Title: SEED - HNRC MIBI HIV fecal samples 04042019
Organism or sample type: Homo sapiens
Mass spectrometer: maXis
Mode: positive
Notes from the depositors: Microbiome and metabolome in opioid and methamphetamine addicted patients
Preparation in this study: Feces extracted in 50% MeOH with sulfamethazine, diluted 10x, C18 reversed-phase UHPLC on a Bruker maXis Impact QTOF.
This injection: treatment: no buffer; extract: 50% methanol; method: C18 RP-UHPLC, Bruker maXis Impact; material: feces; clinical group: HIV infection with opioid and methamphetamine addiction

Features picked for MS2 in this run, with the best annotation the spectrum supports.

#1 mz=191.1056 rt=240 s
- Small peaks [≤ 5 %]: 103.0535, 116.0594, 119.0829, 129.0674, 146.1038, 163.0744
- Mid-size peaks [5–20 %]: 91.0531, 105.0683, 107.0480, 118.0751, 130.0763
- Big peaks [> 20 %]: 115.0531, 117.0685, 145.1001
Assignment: Peaks explained: 145.1001 C11H13+, 117.0685 C9H9+, 115.0531 C9H7+, 91.0531 C7H7+. The ion is C12H15O2+. Estimated probability 1.00.

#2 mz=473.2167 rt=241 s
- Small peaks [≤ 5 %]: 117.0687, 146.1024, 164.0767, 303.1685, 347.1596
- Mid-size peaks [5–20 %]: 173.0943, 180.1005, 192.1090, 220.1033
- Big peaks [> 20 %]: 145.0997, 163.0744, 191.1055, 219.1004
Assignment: The ion is C26H33O8+. Class: Phenylpropanoic acids. Estimated probability 0.98.

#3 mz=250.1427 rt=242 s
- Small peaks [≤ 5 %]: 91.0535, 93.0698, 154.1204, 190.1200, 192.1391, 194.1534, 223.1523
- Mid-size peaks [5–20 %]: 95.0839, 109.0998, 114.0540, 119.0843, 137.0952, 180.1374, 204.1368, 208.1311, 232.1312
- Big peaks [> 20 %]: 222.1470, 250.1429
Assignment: Assigned ions: 222.1470 C13H20NO2+, 180.1374 C11H18NO+. The ion is C14H20NO3+. Estimated probability 0.99.

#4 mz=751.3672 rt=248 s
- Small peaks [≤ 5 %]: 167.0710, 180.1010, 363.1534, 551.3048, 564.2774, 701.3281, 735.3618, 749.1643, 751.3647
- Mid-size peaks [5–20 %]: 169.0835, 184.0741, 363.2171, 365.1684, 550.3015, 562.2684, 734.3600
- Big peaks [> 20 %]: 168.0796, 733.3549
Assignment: Fragment formulas: 733.3549 C41H48F3N4O5+, 701.3281 C40H44F3N4O4+. Ion C41H50F3N4O6+; neutral C41H49F3N4O6, RDBE 18; structure open.

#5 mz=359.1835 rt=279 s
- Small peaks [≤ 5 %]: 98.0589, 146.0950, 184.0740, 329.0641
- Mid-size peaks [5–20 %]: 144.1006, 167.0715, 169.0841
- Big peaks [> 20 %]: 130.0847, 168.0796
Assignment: Unknown.

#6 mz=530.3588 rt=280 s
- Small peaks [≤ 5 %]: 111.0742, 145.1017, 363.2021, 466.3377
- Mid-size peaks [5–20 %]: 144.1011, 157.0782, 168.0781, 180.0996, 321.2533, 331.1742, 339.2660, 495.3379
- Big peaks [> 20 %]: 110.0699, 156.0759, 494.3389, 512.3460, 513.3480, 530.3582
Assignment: Neutral losses: H2O (water) to 512.3460. Diagnostic: 110.0699 histidine immonium. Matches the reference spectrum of His-DCA. Formula C30H47N3O5, ion [M+H]+, structure CC(CCC(=O)NC(Cc1c[nH]cn1)C(=O)O)C1CCC2C3CCC4CC(O)CCC4(C)C3CC(O)C12C. Ambiguous: His-CDCA (CC(CCC(=O)NC(Cc1c[nH]cn1)C(=O)O)C1CCC2C3C(O)CC4CC(O)CCC4(C)C3CCC12C) fits too.

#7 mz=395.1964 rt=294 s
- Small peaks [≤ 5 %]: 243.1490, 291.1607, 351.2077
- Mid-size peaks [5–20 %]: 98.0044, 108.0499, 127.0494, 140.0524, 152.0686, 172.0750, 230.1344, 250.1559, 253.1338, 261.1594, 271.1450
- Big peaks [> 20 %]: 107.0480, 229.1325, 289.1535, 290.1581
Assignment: Peaks explained: 289.1535 C16H21N2O3+, 271.1450 C21H19+, 229.1325 C14H17N2O+, 152.0686 C8H10NO2+, 127.0494 C5H7N2O2+, 107.0480 C7H7O+. Likely formula C23H26N2O4 ([M+H]+, ion C23H27N2O4+). Estimated probability 0.94.

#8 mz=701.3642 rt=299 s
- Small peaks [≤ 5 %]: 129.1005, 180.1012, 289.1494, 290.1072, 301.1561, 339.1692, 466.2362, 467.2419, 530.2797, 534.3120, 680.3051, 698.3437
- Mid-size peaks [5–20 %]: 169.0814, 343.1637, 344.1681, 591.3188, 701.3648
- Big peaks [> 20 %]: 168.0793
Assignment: Unassigned.

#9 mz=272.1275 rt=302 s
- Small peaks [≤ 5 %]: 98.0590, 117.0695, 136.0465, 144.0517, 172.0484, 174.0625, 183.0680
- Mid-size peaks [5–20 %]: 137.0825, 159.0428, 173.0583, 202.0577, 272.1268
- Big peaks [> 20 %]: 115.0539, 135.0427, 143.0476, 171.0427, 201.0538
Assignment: The precursor loses C4H9N (pyrrolidine) to 201.0538. Level 2: Piperyline | C16H17NO3 | [M+H]+ | O=C(C=CC=Cc1ccc2c(c1)OCO2)N1CCCC1 A positional isomer or stereoisomer could give the same spectrum.

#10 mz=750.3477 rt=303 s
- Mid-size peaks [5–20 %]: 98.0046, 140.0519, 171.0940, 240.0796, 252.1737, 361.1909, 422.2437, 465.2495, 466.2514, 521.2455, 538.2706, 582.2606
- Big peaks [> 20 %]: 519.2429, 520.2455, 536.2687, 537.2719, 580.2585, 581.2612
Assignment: Fragment formulas: 252.1737 C18H22N+, 171.0940 C8H15N2S+, 140.0519 C7H10NS+, 98.0046 C4H4NS+. Likely formula C38H51N7O5S2 ([M+H]+, ion C38H52N7O5S2+). Estimated probability 0.98.
Structure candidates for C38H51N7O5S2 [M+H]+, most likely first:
CC(C)c1nc(CN(C)C(=O)NC(CCNCCO)C(=O)NC(CCC(Cc2ccccc2)NC(=O)OCc2cncs2)Cc2ccccc2)cs1 47%
something else 53%

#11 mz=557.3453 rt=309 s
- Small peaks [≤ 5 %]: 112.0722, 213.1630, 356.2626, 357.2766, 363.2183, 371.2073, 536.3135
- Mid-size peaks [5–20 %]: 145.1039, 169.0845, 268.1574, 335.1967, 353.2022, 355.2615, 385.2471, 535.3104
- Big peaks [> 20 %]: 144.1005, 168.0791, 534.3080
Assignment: Not annotated.

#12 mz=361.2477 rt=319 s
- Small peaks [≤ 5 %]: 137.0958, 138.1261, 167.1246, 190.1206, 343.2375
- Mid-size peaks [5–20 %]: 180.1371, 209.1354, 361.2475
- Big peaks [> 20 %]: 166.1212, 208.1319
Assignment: Likely formula C21H32N2O3 ([M+H]+, ion C21H33N2O3+). Estimated probability 0.72.
Structure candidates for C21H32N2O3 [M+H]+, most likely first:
O=C(CN1CC2(CCCCC2)CC1=O)CN1CC2(CCCCC2)CC1=O (in silico) 13%
something else 87%

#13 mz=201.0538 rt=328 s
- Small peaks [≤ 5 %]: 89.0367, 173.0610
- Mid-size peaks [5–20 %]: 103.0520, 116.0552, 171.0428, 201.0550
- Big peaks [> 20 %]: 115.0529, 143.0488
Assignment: Fragment formulas: 143.0488 C10H7O+, 115.0529 C9H7+. The ion is C12H9O3+. Estimated probability 1.00.
Structure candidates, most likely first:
Piperic Acid, O=C(O)C=CC=Cc1ccc2c(c1)OCO2 as [M+H-H2O]+ 30%
4-(1,3-benzodioxol-5-ylmethylidene)cyclobut-2-en-1-one, O=C1C=CC1=Cc1ccc2c(c1)OCO2 as [M+H]+ 3%
something else 67%

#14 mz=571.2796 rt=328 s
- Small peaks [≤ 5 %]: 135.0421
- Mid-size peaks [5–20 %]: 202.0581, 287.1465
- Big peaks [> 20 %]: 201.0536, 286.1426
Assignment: Main product ions: 286.1426 C17H20NO3+, 201.0536 C12H9O3+. The ion is C34H39N2O6+. Estimated probability 1.00.

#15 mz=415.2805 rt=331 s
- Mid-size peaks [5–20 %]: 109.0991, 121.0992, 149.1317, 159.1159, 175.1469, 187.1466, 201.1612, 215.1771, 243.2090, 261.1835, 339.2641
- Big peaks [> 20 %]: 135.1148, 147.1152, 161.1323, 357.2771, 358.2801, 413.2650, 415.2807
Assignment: Peaks explained: 357.2771 C24H37O2+, 147.1152 C11H15+, 135.1148 C10H15+. [M+Na]+ of C24H40O4: Deoxycholic acid, CC(CCC(=O)O)C1CCC2C3CCC4CC(O)CCC4(C)C3CC(O)C12C, or an isomer much like it. Estimated probability 0.94.
Structure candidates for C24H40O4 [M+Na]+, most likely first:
Deoxycholic acid, CC(CCC(=O)O)C1CCC2C3CCC4CC(O)CCC4(C)C3CC(O)C12C 45%
CC(CCC(=O)O)C1CCC2C3CCC4CC(O)CCC4(C)C3C(O)CC12C 6%
ChenoDeoxyCholic acid, CC(CCC(=O)O)C1CCC2C3C(O)CC4CC(O)CCC4(C)C3CCC12C 5%
CC(CCC(=O)O)C1CC(O)C2C3CCC4CC(O)CCC4(C)C3CCC12C 3%
Avideoxycholic acid, CC(CCC(=O)O)C1C(O)CC2C3CCC4CC(O)CCC4(C)C3CCC21C 3%
something else 38%

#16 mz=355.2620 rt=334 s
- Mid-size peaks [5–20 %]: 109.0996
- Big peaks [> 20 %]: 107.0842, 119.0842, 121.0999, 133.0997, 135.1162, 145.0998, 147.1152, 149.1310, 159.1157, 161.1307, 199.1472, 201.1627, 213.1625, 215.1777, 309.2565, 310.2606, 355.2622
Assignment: Peaks explained: 309.2565 C23H33+, 149.1310 C11H17+, 145.0998 C11H13+. The ion is C24H35O2+. May be an in-source fragment. Estimated probability 1.00.

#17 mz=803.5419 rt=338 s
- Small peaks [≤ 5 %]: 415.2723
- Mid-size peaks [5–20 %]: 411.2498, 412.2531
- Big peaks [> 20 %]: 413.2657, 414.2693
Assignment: Fragment formulas: 413.2657 C26H37O4+, 411.2498 C26H35O4+. The ion is C48H76NaO8+. Estimated probability 1.00.

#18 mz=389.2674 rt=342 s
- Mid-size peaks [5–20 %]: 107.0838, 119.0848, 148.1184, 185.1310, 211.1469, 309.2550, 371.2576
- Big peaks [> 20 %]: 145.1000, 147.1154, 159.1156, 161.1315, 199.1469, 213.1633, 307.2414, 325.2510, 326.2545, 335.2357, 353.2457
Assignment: The ion is C24H37O4+. Estimated probability 1.00.

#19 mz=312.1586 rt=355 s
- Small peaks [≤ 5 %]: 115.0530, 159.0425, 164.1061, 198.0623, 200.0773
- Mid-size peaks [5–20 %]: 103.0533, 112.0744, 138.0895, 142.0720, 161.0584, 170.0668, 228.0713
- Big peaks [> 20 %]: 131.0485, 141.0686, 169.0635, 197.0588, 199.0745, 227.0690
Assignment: Assigned ions: 227.0690 C14H11O3+, 199.0745 C13H11O2+, 197.0588 C13H9O2+, 169.0635 C12H9O+, 141.0686 C11H9+, 131.0485 C9H7O+. The ion is C19H22NO3+. Class: Benzodioxoles. Estimated probability 1.00.

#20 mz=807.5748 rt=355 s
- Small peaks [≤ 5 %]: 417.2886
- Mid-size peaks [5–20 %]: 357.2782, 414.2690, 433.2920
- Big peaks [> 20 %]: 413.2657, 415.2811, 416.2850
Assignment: Fragments: 415.2811 C26H39O4+, 413.2657 C26H37O4+. The ion is C48H80NaO8+. Estimated probability 1.00.

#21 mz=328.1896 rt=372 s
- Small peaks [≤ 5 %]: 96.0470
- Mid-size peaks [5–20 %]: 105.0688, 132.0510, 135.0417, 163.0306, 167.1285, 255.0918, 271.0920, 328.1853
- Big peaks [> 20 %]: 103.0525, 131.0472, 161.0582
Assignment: Peaks explained: 161.0582 C10H9O2+, 131.0472 C9H7O+. The ion is C20H26NO3+. Estimated probability 1.00.

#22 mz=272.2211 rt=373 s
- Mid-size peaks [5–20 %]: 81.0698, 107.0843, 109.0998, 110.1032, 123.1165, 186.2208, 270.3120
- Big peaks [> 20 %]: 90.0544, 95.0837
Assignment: Peaks explained: 109.0998 C8H13+, 95.0837 C7H11+, 90.0544 C3H8NO2+. [M+H]+ of C15H29NO3; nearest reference CCCCCCCCCCCC(=O)NC(C)C(=O)O, or a close isomer. The isomer N-Dodecanoyl-N-methylglycine fits about as well.

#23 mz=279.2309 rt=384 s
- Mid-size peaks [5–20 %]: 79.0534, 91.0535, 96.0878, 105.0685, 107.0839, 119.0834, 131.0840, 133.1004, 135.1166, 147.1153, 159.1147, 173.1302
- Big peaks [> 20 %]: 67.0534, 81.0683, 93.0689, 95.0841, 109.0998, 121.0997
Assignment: Peaks explained: 109.0998 C8H13+, 95.0841 C7H11+, 81.0683 C6H9+, 67.0534 C5H7+. The ion is C18H31O2+. Estimated probability 1.00.

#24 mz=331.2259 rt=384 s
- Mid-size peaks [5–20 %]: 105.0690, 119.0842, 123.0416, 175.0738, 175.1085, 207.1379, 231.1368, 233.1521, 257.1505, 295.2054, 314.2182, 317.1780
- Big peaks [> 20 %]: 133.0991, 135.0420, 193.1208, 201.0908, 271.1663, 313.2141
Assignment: Main product ions: 313.2141 C21H29O2+, 193.1208 C12H17O2+, 135.0420 C8H7O2+. The ion is C21H31O3+. Estimated probability 1.00.

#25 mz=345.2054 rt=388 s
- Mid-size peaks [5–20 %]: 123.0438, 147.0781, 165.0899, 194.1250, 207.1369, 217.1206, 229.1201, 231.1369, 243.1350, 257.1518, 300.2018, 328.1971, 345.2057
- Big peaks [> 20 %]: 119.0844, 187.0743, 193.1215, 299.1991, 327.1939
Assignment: Level 3: C21H28O4 | [M+H]+ | 11-Nor-9-carboxy-.DELTA.9-THC or isomer | CCCCCc1cc(O)c2c(c1)OC(C)(C)C1CCC(C(=O)O)=CC21

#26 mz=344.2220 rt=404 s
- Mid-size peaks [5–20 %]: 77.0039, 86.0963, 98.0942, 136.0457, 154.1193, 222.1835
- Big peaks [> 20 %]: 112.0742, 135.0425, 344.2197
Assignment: Main product ions: 135.0425 C8H7O2+, 112.0742 C6H10NO+. Level 2: Piperolein B | C21H29NO3 | [M+H]+ | O=C(CCCCCCC=Cc1ccc2c(c1)OCO2)N1CCCCC1

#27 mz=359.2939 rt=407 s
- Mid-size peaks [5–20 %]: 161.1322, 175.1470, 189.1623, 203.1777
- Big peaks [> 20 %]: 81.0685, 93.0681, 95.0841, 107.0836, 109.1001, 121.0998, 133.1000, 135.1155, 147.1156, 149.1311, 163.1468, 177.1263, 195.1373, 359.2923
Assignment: Main product ions: 149.1311 C11H17+, 135.1155 C10H15+. The ion is C24H39O2+. Estimated probability 1.00.

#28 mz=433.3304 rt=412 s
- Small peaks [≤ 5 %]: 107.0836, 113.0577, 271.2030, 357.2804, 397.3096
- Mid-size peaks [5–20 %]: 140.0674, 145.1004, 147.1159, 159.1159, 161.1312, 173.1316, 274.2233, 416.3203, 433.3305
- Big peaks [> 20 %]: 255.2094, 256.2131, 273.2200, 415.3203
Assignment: Fragment formulas: 273.2200 C19H29O+, 255.2094 C19H27+, 161.1312 C12H17+, 159.1159 C12H15+, 147.1159 C11H15+, 145.1004 C11H13+. The ion is C27H45O4+. Estimated probability 1.00.

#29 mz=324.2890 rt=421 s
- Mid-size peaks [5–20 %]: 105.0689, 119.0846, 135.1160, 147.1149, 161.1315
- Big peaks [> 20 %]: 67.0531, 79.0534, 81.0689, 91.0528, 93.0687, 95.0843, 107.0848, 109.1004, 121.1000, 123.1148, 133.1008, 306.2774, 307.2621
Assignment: Fragments: 306.2774 C20H36NO+, 95.0843 C7H11+. The ion is C20H38NO2+. Estimated probability 1.00.
